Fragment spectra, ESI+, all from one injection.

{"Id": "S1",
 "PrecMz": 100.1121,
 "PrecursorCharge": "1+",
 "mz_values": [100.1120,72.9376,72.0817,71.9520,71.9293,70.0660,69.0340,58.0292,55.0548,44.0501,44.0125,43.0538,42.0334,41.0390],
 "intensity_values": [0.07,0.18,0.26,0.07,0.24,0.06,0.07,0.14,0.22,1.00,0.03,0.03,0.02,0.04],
 "label": ["C6H14N+ precursor","","C4H10N+","","","C4H8N+","","","C4H7+","C2H6N+","","","","C3H5+"]}
Annotation: Ion C6H14N+, likely [M+H]+ of C6H13N; structure open.
Structure candidates for C6H13N [M+H]+, most likely first: CC1CCCCN1, p=13%; Cyclohexylamine, NC1CCCCC1, p=6%; 2,5-dimethylpyrrolidine, CC1CCC(C)N1, p=3%; other, p=78%

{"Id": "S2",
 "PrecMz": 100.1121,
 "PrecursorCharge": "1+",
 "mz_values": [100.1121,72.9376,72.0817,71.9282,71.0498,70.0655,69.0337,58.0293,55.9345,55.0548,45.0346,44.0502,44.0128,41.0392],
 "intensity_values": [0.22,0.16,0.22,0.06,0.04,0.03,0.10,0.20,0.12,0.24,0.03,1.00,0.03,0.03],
 "label": ["C6H14N+ precursor","","C4H10N+","","","","","","","C4H7+","","C2H6N+","",""]}
Annotation: Ion C6H14N+, likely [M+H]+ of C6H13N; structure open.
Structure candidates for C6H13N [M+H]+, most likely first: CC1CCCCN1, p=13%; Cyclohexylamine, NC1CCCCC1, p=6%; 2,5-dimethylpyrrolidine, CC1CCC(C)N1, p=3%; other, p=78%

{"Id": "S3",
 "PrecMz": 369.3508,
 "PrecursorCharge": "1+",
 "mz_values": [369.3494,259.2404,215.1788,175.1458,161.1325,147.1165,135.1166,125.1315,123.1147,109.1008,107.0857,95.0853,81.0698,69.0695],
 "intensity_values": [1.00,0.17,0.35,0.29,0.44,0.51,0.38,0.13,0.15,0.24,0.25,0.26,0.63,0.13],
 "label": ["C27H45+ precursor","C19H31+","C16H23+","","C12H17+","C11H15+","C10H15+","C9H17+","","C8H13+","C8H11+","C7H11+","C6H9+","C5H9+"]}
Annotation: Ion formula C27H45+; adduct and structure open. Class: Steroids and steroid derivatives.

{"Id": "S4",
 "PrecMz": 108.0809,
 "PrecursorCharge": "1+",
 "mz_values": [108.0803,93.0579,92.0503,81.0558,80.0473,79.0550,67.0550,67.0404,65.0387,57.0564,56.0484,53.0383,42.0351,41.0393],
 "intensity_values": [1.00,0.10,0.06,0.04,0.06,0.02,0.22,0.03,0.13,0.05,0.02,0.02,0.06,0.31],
 "label": ["C7H10N+ precursor","C6H7N+•","C6H6N+","","","C6H7+","C5H7+","","C5H5+","","","","","C3H5+"]}
Annotation: Tentative: 2,6-Dimethylpyridine (C7H9N, [M+H]+), Cc1cccc(C)n1, or a close isomer.

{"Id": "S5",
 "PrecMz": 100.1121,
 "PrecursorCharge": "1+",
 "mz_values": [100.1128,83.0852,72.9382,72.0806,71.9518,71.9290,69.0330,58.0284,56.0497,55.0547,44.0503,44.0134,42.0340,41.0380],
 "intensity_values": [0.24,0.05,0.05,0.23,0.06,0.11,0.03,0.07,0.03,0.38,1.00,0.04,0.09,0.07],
 "label": ["C6H14N+ precursor","C6H11+","","C4H10N+","","","","","","C4H7+","C2H6N+","","C2H4N+","C3H5+"]}
Annotation: Ion C6H14N+, likely [M+H]+ of C6H13N; structure open.
Structure candidates for C6H13N [M+H]+, most likely first: CC1CCCCN1, p=13%; Cyclohexylamine, NC1CCCCC1, p=6%; 2,5-dimethylpyrrolidine, CC1CCC(C)N1, p=3%; other, p=78%

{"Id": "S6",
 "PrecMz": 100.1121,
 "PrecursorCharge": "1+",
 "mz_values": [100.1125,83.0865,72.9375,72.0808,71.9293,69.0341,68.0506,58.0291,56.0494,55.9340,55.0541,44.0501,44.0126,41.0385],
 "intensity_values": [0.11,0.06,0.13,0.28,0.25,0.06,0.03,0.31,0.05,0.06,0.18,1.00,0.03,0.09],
 "label": ["C6H14N+ precursor","C6H11+","","C4H10N+","","","","","C3H6N+","","C4H7+","C2H6N+","","C3H5+"]}
Annotation: Ion C6H14N+, likely [M+H]+ of C6H13N; structure open.
Structure candidates for C6H13N [M+H]+, most likely first: CC1CCCCN1, p=13%; Cyclohexylamine, NC1CCCCC1, p=6%; 2,5-dimethylpyrrolidine, CC1CCC(C)N1, p=3%; other, p=78%

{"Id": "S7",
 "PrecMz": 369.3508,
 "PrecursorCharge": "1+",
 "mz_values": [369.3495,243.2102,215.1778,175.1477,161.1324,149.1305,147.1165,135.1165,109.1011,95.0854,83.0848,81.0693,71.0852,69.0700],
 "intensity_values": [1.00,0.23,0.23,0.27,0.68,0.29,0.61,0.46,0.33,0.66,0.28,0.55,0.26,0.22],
 "label": ["C27H45+ precursor","C18H27+","C16H23+","C13H19+","C12H17+","","C11H15+","C10H15+","C8H13+","C7H11+","C6H11+","C6H9+","C5H11+","C5H9+"]}
Annotation: Ion formula C27H45+; adduct and structure open.

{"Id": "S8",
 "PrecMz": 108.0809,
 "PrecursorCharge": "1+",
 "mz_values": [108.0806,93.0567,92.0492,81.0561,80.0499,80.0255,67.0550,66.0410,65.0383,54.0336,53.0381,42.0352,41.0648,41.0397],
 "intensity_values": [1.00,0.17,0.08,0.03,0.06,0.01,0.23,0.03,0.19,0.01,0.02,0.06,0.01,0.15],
 "label": ["C7H10N+ precursor","C6H7N+•","C6H6N+","","C5H6N+","","C5H7+","","C5H5+","","","","","C3H5+"]}
Annotation: C7H9N, seen as [M+H]+. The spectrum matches 2,6-Dimethylpyridine, c1cc(C)nc(C)c1 (MSI level 2).

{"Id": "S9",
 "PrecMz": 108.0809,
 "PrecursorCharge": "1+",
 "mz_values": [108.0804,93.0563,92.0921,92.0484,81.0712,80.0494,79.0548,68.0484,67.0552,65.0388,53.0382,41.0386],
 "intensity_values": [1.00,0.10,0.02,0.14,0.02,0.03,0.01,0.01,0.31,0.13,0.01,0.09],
 "label": ["C7H10N+ precursor","C6H7N+•","","C6H6N+","","C5H6N+","C6H7+","","C5H7+","C5H5+","","C3H5+"]}
Annotation: [M+H]+, C7H9N, Cc1cccc(C)n1, 2,6-Dimethylpyridine [level 2] Alternative with the same formula: 3,5-Dimethylpyridine (Cc1cncc(C)c1).

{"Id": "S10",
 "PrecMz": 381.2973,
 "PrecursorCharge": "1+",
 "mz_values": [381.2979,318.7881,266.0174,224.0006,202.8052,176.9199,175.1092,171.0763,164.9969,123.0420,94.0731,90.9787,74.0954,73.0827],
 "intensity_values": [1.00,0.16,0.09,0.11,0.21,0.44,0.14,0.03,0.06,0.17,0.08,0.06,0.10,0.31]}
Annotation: No confident match or formula.

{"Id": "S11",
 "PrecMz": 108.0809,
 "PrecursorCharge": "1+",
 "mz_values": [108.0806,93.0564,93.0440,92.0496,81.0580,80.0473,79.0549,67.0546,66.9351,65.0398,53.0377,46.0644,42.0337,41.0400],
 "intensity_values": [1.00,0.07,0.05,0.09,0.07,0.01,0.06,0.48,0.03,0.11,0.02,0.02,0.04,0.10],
 "label": ["C7H10N+ precursor","C6H7N+•","","C6H6N+","","","C6H7+","C5H7+","","","","","C2H4N+",""]}
Annotation: Formula C7H9N, ion [M+H]+. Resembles 2,6-Dimethylpyridine (Cc1cccc(C)n1) but not peak for peak; possibly an isomer. Could also be 3,5-Dimethylpyridine (Cc1cncc(C)c1).

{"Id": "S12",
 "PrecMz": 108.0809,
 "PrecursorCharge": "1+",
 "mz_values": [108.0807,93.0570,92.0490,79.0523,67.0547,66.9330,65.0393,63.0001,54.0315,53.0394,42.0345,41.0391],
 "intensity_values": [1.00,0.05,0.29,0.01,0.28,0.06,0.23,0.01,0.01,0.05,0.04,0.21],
 "label": ["C7H10N+ precursor","C6H7N+•","C6H6N+","","C5H7+","","C5H5+","","","","C2H4N+","C3H5+"]}
Annotation: C7H9N, seen as [M+H]+. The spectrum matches 2,6-Dimethylpyridine, Cc1cccc(C)n1 (MSI level 2).

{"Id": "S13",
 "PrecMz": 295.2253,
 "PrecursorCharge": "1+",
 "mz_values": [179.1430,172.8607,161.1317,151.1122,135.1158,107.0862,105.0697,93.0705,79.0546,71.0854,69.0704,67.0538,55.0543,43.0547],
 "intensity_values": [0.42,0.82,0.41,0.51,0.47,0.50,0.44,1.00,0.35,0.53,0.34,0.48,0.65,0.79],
 "label": ["C12H19O+","","C12H17+","C10H15O+","C10H15+","C8H11+","C8H9+","C7H9+","C6H7+","C5H11+","C5H9+","C5H7+","C4H7+","C3H7+"]}
Annotation: Ion formula C18H31O3+; adduct and structure open.

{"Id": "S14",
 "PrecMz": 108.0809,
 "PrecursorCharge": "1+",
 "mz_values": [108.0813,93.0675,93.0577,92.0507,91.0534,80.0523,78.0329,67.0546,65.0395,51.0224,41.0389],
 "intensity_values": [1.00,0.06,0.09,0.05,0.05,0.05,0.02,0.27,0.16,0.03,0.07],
 "label": ["C7H10N+ precursor","","C6H7N+•","","","","","C5H7+","C5H5+","",""]}
Annotation: Formula C7H9N, ion [M+H]+. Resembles 2,6-Dimethylpyridine (Cc1cccc(C)n1) but not peak for peak; possibly an isomer.

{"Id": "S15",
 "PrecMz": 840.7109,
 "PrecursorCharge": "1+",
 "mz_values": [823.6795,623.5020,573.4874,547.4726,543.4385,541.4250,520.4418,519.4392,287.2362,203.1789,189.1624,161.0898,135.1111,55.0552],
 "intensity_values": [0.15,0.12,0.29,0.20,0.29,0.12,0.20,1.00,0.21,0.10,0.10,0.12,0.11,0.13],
 "label": ["C53H91O6+","C41H67O4+","C37H65O4+","C35H63O4+","C35H59O4+","C35H57O4+","","C33H59O4+","C20H31O+","C15H23+","C14H21+","","","C4H7+"]}
Annotation: triacylglycerol; TG 50:6; C53H90O6; [M+NH4]+.

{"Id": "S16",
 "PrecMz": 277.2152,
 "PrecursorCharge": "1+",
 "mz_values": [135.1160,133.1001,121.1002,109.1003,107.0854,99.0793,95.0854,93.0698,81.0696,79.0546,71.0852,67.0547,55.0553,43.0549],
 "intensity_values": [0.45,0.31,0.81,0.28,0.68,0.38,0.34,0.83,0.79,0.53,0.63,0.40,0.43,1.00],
 "label": ["C10H15+","C10H13+","C9H13+","C8H13+","C8H11+","C6H11O+","C7H11+","C7H9+","C6H9+","C6H7+","C5H11+","C5H7+","C4H7+","C3H7+"]}
Annotation: Ion formula C18H29O2+; adduct and structure open.

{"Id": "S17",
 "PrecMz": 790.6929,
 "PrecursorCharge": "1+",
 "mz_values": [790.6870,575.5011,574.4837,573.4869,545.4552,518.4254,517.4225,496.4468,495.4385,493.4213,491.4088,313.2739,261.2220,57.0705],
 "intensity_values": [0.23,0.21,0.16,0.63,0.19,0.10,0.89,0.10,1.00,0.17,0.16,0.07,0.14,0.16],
 "label": ["C49H92NO6+ precursor","C37H67O4+","C36H64NO4+","C37H65O4+","C35H61O4+","","C33H57O4+","","C31H59O4+","C31H57O4+","C31H55O4+","C19H37O3+","C18H29O+","C4H9+"]}
Annotation: Lipid: TG 46:3 (C49H88O6, [M+NH4]+).

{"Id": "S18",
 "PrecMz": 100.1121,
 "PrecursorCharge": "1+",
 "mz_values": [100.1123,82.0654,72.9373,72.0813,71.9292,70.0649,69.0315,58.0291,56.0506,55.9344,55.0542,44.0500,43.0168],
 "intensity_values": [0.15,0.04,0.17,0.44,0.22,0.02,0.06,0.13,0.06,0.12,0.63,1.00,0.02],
 "label": ["C6H14N+ precursor","","","C4H10N+","","","","","","","C4H7+","C2H6N+",""]}
Annotation: Ion C6H14N+, likely [M+H]+ of C6H13N; structure open.
Structure candidates for C6H13N [M+H]+, most likely first: CC1CCCCN1, p=13%; Cyclohexylamine, NC1CCCCC1, p=6%; 2,5-dimethylpyrrolidine, CC1CCC(C)N1, p=3%; other, p=78%

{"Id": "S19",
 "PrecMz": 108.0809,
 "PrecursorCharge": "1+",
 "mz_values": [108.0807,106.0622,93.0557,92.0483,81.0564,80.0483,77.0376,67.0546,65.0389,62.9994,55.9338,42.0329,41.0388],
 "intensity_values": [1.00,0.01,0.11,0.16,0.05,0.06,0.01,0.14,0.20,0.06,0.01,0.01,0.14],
 "label": ["C7H10N+ precursor","","","C6H6N+","","C5H6N+","","C5H7+","C5H5+","","","C2H4N+","C3H5+"]}
Annotation: 2,6-Dimethylpyridine, C7H9N, [M+H]+, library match (level 2). SMILES Cc1cccc(C)n1.

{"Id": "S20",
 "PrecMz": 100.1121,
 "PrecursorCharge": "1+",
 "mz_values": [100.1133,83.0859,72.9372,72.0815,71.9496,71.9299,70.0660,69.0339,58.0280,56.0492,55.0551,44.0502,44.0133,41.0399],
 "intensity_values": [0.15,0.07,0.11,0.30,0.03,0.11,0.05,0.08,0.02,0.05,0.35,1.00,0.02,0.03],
 "label": ["","C6H11+","","C4H10N+","","","C4H8N+","","","C3H6N+","C4H7+","C2H6N+","",""]}
Annotation: Ion C6H14N+, likely [M+H]+ of C6H13N; structure open.
Structure candidates for C6H13N [M+H]+, most likely first: CC1CCCCN1, p=13%; Cyclohexylamine, NC1CCCCC1, p=6%; 2,5-dimethylpyrrolidine, CC1CCC(C)N1, p=3%; other, p=78%

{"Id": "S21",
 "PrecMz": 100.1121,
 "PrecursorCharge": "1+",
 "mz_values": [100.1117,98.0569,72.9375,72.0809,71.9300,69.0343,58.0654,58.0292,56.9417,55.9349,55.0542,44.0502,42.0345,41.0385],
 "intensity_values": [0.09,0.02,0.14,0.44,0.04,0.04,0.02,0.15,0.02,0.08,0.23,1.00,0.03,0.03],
 "label": ["C6H14N+ precursor","","","C4H10N+","","","","","","","C4H7+","C2H6N+","",""]}
Annotation: Ion C6H14N+, likely [M+H]+ of C6H13N; structure open.
Structure candidates for C6H13N [M+H]+, most likely first: CC1CCCCN1, p=13%; Cyclohexylamine, NC1CCCCC1, p=6%; 2,5-dimethylpyrrolidine, CC1CCC(C)N1, p=3%; other, p=78%

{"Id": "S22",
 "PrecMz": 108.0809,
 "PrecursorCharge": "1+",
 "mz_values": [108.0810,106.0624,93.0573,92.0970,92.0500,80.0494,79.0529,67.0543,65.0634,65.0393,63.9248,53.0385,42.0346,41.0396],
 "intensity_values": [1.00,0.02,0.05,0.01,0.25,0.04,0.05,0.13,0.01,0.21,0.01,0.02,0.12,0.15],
 "label": ["C7H10N+ precursor","","C6H7N+•","","C6H6N+","C5H6N+","C6H7+","C5H7+","","C5H5+","","","C2H4N+","C3H5+"]}
Annotation: [M+H]+, C7H9N, Cc1cccc(C)n1, 2,6-Dimethylpyridine [level 2].

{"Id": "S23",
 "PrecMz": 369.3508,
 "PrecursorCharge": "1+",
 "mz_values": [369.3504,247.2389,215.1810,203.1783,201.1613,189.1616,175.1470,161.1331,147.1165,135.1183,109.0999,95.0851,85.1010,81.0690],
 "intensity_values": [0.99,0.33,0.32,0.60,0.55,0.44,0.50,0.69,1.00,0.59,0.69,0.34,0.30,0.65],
 "label": ["C27H45+ precursor","","","C15H23+","","","C13H19+","C12H17+","C11H15+","","C8H13+","C7H11+","C6H13+","C6H9+"]}
Annotation: Ion formula C27H45+; adduct and structure open. Class: Steroids and steroid derivatives.

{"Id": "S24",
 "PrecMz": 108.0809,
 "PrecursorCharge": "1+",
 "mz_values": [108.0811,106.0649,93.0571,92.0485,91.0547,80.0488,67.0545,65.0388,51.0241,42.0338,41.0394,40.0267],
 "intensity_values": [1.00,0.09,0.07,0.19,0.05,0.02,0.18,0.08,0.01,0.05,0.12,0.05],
 "label": ["C7H10N+ precursor","","C6H7N+•","C6H6N+","","C5H6N+","C5H7+","C5H5+","","C2H4N+","C3H5+",""]}
Annotation: Level 2: 2,6-Dimethylpyridine | C7H9N | [M+H]+ | Cc1cccc(C)n1 Isomers are not excluded.

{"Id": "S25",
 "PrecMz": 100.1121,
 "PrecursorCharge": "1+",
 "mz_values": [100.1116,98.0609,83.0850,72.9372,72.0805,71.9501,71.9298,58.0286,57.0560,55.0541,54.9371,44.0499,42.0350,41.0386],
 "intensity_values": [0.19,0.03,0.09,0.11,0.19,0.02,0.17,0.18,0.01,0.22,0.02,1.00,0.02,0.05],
 "label": ["C6H14N+ precursor","","C6H11+","","C4H10N+","","","","","C4H7+","","C2H6N+","","C3H5+"]}
Annotation: Ion C6H14N+, likely [M+H]+ of C6H13N; structure open.
Structure candidates for C6H13N [M+H]+, most likely first: CC1CCCCN1, p=13%; Cyclohexylamine, NC1CCCCC1, p=6%; 2,5-dimethylpyrrolidine, CC1CCC(C)N1, p=3%; other, p=78%

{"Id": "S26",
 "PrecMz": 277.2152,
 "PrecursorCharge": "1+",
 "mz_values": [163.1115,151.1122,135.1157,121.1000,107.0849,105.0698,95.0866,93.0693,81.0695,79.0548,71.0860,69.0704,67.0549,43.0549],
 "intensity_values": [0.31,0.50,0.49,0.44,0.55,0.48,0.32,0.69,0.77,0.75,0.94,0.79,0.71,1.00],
 "label": ["C11H15O+","C10H15O+","C10H15+","C9H13+","C8H11+","C8H9+","C7H11+","C7H9+","C6H9+","C6H7+","C5H11+","C5H9+","C5H7+","C3H7+"]}
Annotation: Ion formula C18H29O2+; adduct and structure open.

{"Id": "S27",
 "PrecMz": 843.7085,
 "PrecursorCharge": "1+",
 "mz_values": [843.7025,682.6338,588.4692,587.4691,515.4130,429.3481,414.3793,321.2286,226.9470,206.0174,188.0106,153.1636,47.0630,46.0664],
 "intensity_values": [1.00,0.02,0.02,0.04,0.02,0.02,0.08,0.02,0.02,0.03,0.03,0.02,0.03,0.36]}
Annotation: Not annotated.

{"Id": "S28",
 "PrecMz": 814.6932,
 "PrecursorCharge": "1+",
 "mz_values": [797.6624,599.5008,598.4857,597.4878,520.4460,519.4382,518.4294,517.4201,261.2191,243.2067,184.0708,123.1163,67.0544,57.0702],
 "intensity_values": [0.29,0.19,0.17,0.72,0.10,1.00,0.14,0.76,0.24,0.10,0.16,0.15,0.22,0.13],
 "label": ["C51H89O6+","C39H67O4+","C38H64NO4+","C39H65O4+","","C33H59O4+","C33H58O4+•","C33H57O4+","C18H29O+","","","C9H15+","C5H7+","C4H9+"]}
Annotation: Lipid: TG 48:5 (C51H88O6, [M+NH4]+).

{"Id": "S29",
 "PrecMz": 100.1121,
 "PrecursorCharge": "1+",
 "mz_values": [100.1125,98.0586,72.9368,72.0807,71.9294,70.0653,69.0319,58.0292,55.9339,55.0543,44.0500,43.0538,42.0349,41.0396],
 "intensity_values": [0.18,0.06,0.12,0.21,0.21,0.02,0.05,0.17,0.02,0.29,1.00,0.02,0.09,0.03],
 "label": ["C6H14N+ precursor","","","C4H10N+","","","","","","C4H7+","C2H6N+","","C2H4N+",""]}
Annotation: Ion C6H14N+, likely [M+H]+ of C6H13N; structure open.
Structure candidates for C6H13N [M+H]+, most likely first: CC1CCCCN1, p=13%; Cyclohexylamine, NC1CCCCC1, p=6%; 2,5-dimethylpyrrolidine, CC1CCC(C)N1, p=3%; other, p=78%

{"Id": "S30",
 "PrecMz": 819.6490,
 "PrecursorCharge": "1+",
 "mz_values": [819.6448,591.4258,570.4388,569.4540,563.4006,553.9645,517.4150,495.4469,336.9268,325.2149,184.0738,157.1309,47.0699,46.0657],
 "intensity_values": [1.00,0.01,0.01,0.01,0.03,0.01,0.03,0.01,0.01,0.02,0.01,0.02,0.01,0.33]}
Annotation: No annotation.

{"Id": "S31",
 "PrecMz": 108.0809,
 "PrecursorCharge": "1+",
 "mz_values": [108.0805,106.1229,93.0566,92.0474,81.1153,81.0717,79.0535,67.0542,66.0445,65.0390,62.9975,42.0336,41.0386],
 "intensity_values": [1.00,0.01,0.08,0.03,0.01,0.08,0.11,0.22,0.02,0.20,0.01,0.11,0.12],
 "label": ["C7H10N+ precursor","","C6H7N+•","","","","C6H7+","C5H7+","","C5H5+","","C2H4N+","C3H5+"]}
Annotation: Level 3: C7H9N | [M+H]+ | 2,6-Dimethylpyridine or isomer | Cc1cccc(C)n1 Alternative with the same formula: 3,5-Dimethylpyridine (Cc1cncc(C)c1).

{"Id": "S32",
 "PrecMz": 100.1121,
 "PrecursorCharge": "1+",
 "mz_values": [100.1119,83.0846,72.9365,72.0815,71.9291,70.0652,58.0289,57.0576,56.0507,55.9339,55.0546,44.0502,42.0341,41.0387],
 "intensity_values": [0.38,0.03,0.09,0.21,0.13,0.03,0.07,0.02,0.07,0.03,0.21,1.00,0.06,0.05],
 "label": ["C6H14N+ precursor","","","C4H10N+","","","","","","","C4H7+","C2H6N+","C2H4N+","C3H5+"]}
Annotation: Ion C6H14N+, likely [M+H]+ of C6H13N; structure open.
Structure candidates for C6H13N [M+H]+, most likely first: CC1CCCCN1, p=13%; Cyclohexylamine, NC1CCCCC1, p=6%; 2,5-dimethylpyrrolidine, CC1CCC(C)N1, p=3%; other, p=78%

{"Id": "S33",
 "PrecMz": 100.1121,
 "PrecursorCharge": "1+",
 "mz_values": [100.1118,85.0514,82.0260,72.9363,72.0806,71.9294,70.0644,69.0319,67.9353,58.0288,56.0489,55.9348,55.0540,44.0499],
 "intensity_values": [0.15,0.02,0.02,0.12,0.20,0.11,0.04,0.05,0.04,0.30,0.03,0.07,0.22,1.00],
 "label": ["C6H14N+ precursor","","","","C4H10N+","","C4H8N+","","","","","","C4H7+","C2H6N+"]}
Annotation: Ion C6H14N+, likely [M+H]+ of C6H13N; structure open.
Structure candidates for C6H13N [M+H]+, most likely first: CC1CCCCN1, p=13%; Cyclohexylamine, NC1CCCCC1, p=6%; 2,5-dimethylpyrrolidine, CC1CCC(C)N1, p=3%; other, p=78%

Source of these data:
Species: Homo sapiens
MS platform: 6545 Q-TOF LC/MS
Study: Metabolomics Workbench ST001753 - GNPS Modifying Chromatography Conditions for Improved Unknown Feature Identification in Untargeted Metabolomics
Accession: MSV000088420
